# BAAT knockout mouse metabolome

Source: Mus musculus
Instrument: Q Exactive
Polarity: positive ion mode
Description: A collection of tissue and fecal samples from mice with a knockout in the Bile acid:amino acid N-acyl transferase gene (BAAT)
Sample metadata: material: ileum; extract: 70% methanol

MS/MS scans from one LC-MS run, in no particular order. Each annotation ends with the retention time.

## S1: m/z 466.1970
74.0601 999 C3H8NO+
299.1367 389
251.1058 384
84.0444 332 C4H6NO+
185.0922 313 C8H13N2O3+
56.0498 312 C3H6N+
150.0583 272 C5H12NO2S+
430.1744 227 C17H28N5O6S+ (loss of 2 H2O)
448.1841 216
87.0554 207 C3H7N2O+
198.0875 206 C8H12N3O3+
104.0529 166 C4H10NS+
271.1395 136
316.1310 135
113.0709 129 C5H9N2O+
281.1229 129 C11H21O8+
157.0975 115 C7H13N2O2+
115.0501 113 C4H7N2O2+
334.1428 108 C13H24N3O5S+
167.0818 106 C8H11N2O2+
141.0656 105 C6H9N2O2+
70.0652 96 C4H8N+
-> Ion C17H32N5O8S+, likely [M+H]+ of C17H31N5O8S; structure open. Class: Polypeptides. (p = 0.97). RT = 2.0 min

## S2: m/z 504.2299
86.0964 999 C5H12N+
344.1448 140 C14H22N3O7+
70.0651 130 C4H8N+
72.0808 96 C4H10N+
185.0556 80 C7H9N2O4+
88.0393 72 C3H6NO2+
84.0807 66 C5H10N+
231.0614 64 C8H11N2O6+
69.0699 61 C5H9+
84.0445 52 C4H6NO+
415.1815 46 C17H27N4O8+ (loss of C3H7NO2)
316.1498 39
129.1024 38
203.0665 37
161.0921 34
102.0551 26
110.0712 24
-> Ion C20H34N5O10+, likely [M+H]+ of C20H33N5O10; structure open. (p = 0.94). RT = 3.2 min

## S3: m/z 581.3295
129.1023 999 C6H13N2O+
84.0808 696 C5H10N+
581.3293 395 C27H45N6O8+ precursor
72.0807 343 C4H10N+
230.1501 294 C10H20N3O3+
143.1177 207 C7H15N2O+
171.1129 99 C8H15N2O2+
84.0443 97 C4H6NO+
411.2236 92 C19H31N4O6+
74.0599 70 C3H8NO+
310.1743 61
554.7767 49
356.7694 41
130.0865 41 C6H12NO2+
354.3961 40
212.1382 39
55.0546 38
389.7324 38
313.2063 36
112.0504 34
69.0333 27
-> Ion C27H45N6O8+, likely [M+H]+ of C27H44N6O8; structure open. Class: Carboxylic acids and derivatives. (p = 0.99). RT = 2.5 min.
Possible structures for C27H44N6O8 [M+H]+ (probability): CC(N)C(=O)NC(C(=O)NC(C(=O)NC(CCCCN)C(=O)NC(Cc1ccc(O)cc1)C(=O)O)C(C)O)C(C)C (in silico): 0.17; something else: 0.83

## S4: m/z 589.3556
589.3557 999 C26H49N6O9+ precursor
159.1127 589 C7H15N2O2+
84.0808 516 C5H10N+
72.0807 465 C4H10N+
187.1076 123 C8H15N2O3+
114.0913 120 C6H12NO+
85.0648 106 C5H9O+
87.0553 101 C3H7N2O+
67.0544 91 C5H7+
60.0446 86 C2H6NO+
60.0810 77 C3H10N+
102.0915 58 C5H12NO+
490.2870 56 C21H40N5O8+ (loss of C5H9NO)
55.0544 45 C4H7+
530.2914 44
86.0959 42 C5H12N+
375.2588 41 C17H35N4O5+
74.0598 37 C3H8NO+
129.1021 37 C6H13N2O+
554.3597 34
70.0196 34
-> Composition C26H49N6O9+; not identified further. Another ion of the same compound would help confirm this. (p = 0.91). RT = 2.2 min

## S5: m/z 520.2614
102.0550 999 C4H8NO2+
86.0964 744 C5H12N+
141.0658 568 C6H9N2O2+
84.0444 472 C4H6NO+
70.0652 442 C4H8N+
288.1191 424 C11H18N3O6+
270.1079 302 C11H16N3O5+
84.0809 249 C5H10N+
74.0600 243 C3H8NO+
113.0708 234 C5H9N2O+
159.0767 166 C6H11N2O3+
401.2039 150 C17H29N4O7+
72.0808 138 C4H10N+
129.1021 138 C6H13N2O+
215.1385 138 C10H19N2O3+
86.0599 128 C4H8NO+
131.0820 126 C5H11N2O2+
502.2538 126
56.0497 115 C3H6N+
110.0713 112 C5H8N3+
130.0501 86 C5H8NO3+
197.1286 83 C10H17N2O2+
-> Ion C21H38N5O10+, likely [M+H]+ of C21H37N5O10; structure open. (p = 0.95). RT = 3.2 min.
Possible structures for C21H37N5O10 [M+H]+ (probability): CC(C)CC(NC(=O)C(CCC(=O)O)NC(=O)C(NC(=O)CN)C(C)O)C(=O)NC(C(=O)O)C(C)O (in silico): 0.14; something else: 0.86

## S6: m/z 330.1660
70.0652 999 C4H8N+
213.0870 159 C9H13N2O4+
330.1662 139 C14H24N3O6+ precursor
185.0920 52 C8H13N2O3+
233.1137 34
72.0811 33
86.0967 22
-> Ion C14H24N3O6+, likely [M+H]+ of C14H23N3O6; structure open. (p = 1.00). RT = 2.6 min.
Possible structures for C14H23N3O6 [M+H]+ (probability): Pro-Asp-Val, CC(C)C(NC(=O)C(CC(=O)O)NC(=O)C1CCCN1)C(=O)O: 0.48; something else: 0.52

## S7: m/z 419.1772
86.0964 999 C5H12N+
127.0503 429 C5H7N2O2+
70.0652 384 C4H8N+
247.1289 336 C10H19N2O5+
88.0393 288 C3H6NO2+
74.0600 234 C3H8NO+
72.0808 224 C4H10N+
173.0560 213 C6H9N2O4+
288.0827 202 C10H14N3O7+
84.0444 185 C4H6NO+
84.0807 183 C5H10N+
143.1178 164 C7H15N2O+
145.0607 135 C5H9N2O3+
101.0708 133 C4H9N2O+
132.1024 132 C6H14NO2+
249.1084 131 C9H17N2O6+
201.1237 130 C9H17N2O3+
129.1023 115 C6H13N2O+
231.0973 106 C9H15N2O5+
355.1609 97 C15H23N4O6+ (loss of CH2O2 + H2O)
110.0714 95 C5H8N3+
56.0497 90 C3H6N+
-> Ion C16H27N4O9+, likely [M+H]+ of C16H26N4O9; structure open. Class: Polypeptides. (p = 0.95). RT = 3.0 min.
Possible structures for C16H26N4O9 [M+H]+ (probability): CC(C)CC(NC(=O)C(CC(=O)O)NC(=O)C(CC(=O)O)NC(=O)CN)C(=O)O (in silico): 0.07; CCC(C)C(NC(=O)C(CC(=O)O)NC(=O)C(CC(=O)O)NC(=O)CN)C(=O)O (in silico): 0.05; something else: 0.88

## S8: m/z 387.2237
70.0651 999 C4H8N+
86.0964 408 C5H12N+
217.1183 250 C9H17N2O4+
72.0808 167 C4H10N+
84.0807 162 C5H10N+
84.0443 132 C4H6NO+
387.2236 110 C17H31N4O6+ precursor
199.1074 100 C9H15N2O3+
171.1127 95 C8H15N2O2+
129.1022 94 C6H13N2O+
116.0707 78 C5H10NO2+
143.1181 72 C7H15N2O+
74.0600 61 C3H8NO+
157.1335 46 C8H17N2O+
102.0549 42 C4H8NO2+
189.1234 41 C8H17N2O3+
229.1545 40 C11H21N2O3+
56.0497 37
110.0712 32
120.0807 32
129.0660 29
199.1441 28
-> Ion C17H31N4O6+, likely [M+H]+ of C17H30N4O6; structure open. Class: Polypeptides. (p = 0.96). RT = 3.4 min.
Possible structures for C17H30N4O6 [M+H]+ (probability): CCC(C)C(NC(=O)CN)C(=O)N1CCCC1C(=O)NC(C(=O)O)C(C)O (in silico): 0.07; CC(C)CC(NC(=O)CN)C(=O)N1CCCC1C(=O)NC(C(=O)O)C(C)O (in silico): 0.03; something else: 0.90
